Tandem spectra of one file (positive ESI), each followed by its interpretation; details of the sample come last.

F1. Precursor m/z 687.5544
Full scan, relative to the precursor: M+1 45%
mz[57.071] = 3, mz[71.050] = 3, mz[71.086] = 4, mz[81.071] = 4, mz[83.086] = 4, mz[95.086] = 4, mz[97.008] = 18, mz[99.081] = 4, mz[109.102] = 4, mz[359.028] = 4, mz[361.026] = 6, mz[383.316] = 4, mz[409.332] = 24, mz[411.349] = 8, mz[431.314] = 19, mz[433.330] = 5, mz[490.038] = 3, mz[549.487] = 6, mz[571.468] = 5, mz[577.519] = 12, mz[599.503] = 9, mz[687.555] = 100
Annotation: C41H76NaO6+; most likely C41H76O6 as [M+Na]+. No structure assigned. Likely class: Glycerolipids. (p = 0.98). It comes off at 16.1 min. CE 27.5.
Peak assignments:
m/z 57.071 C4H9+
m/z 71.050 C4H7O+
m/z 71.086 C5H11+
m/z 81.071 C6H9+
m/z 83.086 C6H11+
m/z 95.086 C7H11+
m/z 99.081 C6H11O+
m/z 109.102 C8H13+
m/z 411.349 C25H47O4+
m/z 431.314 C25H44NaO4+
m/z 433.330 C25H46NaO4+
m/z 549.487 C33H66NaO4+
m/z 687.555 precursor

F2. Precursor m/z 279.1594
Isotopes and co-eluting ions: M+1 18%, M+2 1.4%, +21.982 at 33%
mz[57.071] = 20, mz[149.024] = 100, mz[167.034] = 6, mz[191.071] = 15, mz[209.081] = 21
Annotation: C16H23O4+; most likely C16H22O4 as [M+H]+. No structure assigned. Likely class: Benzene and substituted derivatives. (p = 0.96). It comes off at 16.1 min. CE 27.5.
Peak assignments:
m/z 57.071 C4H9+
m/z 149.024 C8H5O3+
m/z 167.034 C8H7O4+
m/z 191.071 C11H11O3+
m/z 209.081 C11H13O4+
Candidates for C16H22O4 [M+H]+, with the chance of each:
2-O-pentan-2-yl 1-O-propyl benzene-1,2-dicarboxylate, CCCOC(=O)c1ccccc1C(=O)OC(C)CCC 6%
Dibutyl phthalate, CCCCOC(=O)c1ccccc1C(=O)OCCCC 4%
Diisobutyl phthalate, CC(C)COC(=O)c1ccccc1C(=O)OCC(C)C 3%
other 87%

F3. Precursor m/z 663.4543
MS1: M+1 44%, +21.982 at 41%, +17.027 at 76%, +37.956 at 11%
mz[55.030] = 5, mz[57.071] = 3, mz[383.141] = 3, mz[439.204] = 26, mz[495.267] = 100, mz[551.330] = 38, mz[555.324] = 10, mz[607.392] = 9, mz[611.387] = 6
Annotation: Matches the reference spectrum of Tris(2,4-di-tert-butylphenyl)phosphate. Formula C42H63O4P, ion [M+H]+, structure CC(C)(C)c1ccc(OP(=O)(Oc2ccc(C(C)(C)C)cc2C(C)(C)C)Oc2ccc(C(C)(C)C)cc2C(C)(C)C)c(C(C)(C)C)c1. Class: Organic phosphoric acids and derivatives. It comes off at 16.1 min. CE 27.5.
Peak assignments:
m/z 383.141 C22H24O4P+
m/z 439.204 C26H32O4P+
m/z 495.267 C30H40O4P+
m/z 551.330 C34H48O4P+
m/z 607.392 C38H56O4P+

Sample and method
Species: Homo sapiens
Mass spectrometer: Thermo Q Exactive Orbitrap
Study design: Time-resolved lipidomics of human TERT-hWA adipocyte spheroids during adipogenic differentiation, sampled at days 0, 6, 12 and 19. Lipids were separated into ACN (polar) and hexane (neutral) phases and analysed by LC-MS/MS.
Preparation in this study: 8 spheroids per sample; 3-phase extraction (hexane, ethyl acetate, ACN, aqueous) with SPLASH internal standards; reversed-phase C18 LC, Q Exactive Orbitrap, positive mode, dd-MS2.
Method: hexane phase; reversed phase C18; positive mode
Strain: TERT-hWA
Treatment: adipogenic differentiation cocktail
Extract: hexane phase
Material: Adipocyte spheroids
Time: day 19
Study: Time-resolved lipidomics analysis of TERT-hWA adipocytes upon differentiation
